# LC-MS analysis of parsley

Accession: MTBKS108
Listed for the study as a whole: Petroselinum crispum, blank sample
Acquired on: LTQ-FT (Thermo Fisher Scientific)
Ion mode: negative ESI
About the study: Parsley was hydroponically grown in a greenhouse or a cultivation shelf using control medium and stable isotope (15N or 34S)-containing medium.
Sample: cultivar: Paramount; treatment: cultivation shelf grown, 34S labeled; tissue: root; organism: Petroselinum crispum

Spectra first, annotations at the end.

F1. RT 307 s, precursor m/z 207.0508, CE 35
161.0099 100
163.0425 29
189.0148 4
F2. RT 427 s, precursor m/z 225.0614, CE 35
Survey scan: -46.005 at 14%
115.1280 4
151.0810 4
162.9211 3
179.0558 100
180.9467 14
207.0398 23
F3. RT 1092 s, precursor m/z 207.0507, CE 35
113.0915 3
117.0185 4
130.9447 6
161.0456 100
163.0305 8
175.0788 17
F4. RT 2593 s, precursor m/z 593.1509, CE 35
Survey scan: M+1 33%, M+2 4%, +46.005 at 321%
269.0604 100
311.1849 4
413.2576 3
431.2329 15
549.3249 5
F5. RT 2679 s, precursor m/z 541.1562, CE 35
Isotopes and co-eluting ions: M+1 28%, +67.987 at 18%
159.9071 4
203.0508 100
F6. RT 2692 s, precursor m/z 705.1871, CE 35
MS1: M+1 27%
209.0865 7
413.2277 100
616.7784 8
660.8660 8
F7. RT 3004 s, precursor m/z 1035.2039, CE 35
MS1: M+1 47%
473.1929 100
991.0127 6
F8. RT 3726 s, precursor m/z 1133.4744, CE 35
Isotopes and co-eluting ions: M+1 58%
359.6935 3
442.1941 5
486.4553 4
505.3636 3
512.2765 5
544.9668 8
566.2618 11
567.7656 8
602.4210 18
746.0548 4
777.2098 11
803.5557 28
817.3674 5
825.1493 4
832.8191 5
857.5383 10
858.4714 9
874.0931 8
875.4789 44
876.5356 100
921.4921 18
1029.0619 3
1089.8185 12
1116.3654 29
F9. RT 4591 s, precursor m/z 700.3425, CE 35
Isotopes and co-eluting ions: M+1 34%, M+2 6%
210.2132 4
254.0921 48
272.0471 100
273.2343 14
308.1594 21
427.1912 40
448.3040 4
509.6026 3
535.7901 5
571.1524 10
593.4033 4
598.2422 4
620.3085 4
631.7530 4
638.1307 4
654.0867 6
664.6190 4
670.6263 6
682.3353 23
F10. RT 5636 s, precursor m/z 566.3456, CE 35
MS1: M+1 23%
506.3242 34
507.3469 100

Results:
F1 (207.0508): Composition C7H11O7-; not identified further. Estimated probability 0.92.
F2 (225.0614): Composition C7H13O8-; not identified further. Estimated probability 0.99.
F3 (207.0507): Composition C7H11O7-; not identified further.
F4 (593.1509): Composition C27H29O15-; not identified further.
Chance of each structure for C27H30O15 [M-H]-: kaempferol-3-O-rutinoside, CC1OC(OCC2OC(Oc3c(-c4ccc(O)cc4)oc4cc(O)cc(O)c4c3=O)C(O)C(O)C2O)C(O)C(O)C1O, p=0.13 | CC1OC(OCC2OC(Oc3cc(O)cc4oc(-c5ccc(O)cc5)c(O)c(=O)c34)C(O)C(O)C2O)C(O)C(O)C1O, p=0.04 | Saponarin, O=c1cc(-c2ccc(O)cc2)oc2cc(OC3OC(CO)C(O)C(O)C3O)c(C3OC(CO)C(O)C(O)C3O)c(O)c12, p=0.04 | Kaempferol-3-O-glucoside-7-O-rhamnoside, CC1OC(Oc2cc(O)c3c(=O)c(OC4OC(CO)C(O)C(O)C4O)c(-c4ccc(O)cc4)oc3c2)C(O)C(O)C1O, p=0.04 | not listed, p=0.75
F5 (541.1562): Level 4: C24H30O14 | [M-H]-.
F6 (705.1871): Formula C28H33F3N4O14 ([M-H]-), rings plus double bonds: 13. No structure assigned.
F7 (1035.2039): Composition C48H43O26-; not identified further.
F8 (1133.4744): Unassigned.
F9 (700.3425): Formula only (level 4): C35H46F3N7O5, [M-H]-.
F10 (566.3456): Composition C27H53NO9P-; not identified further.
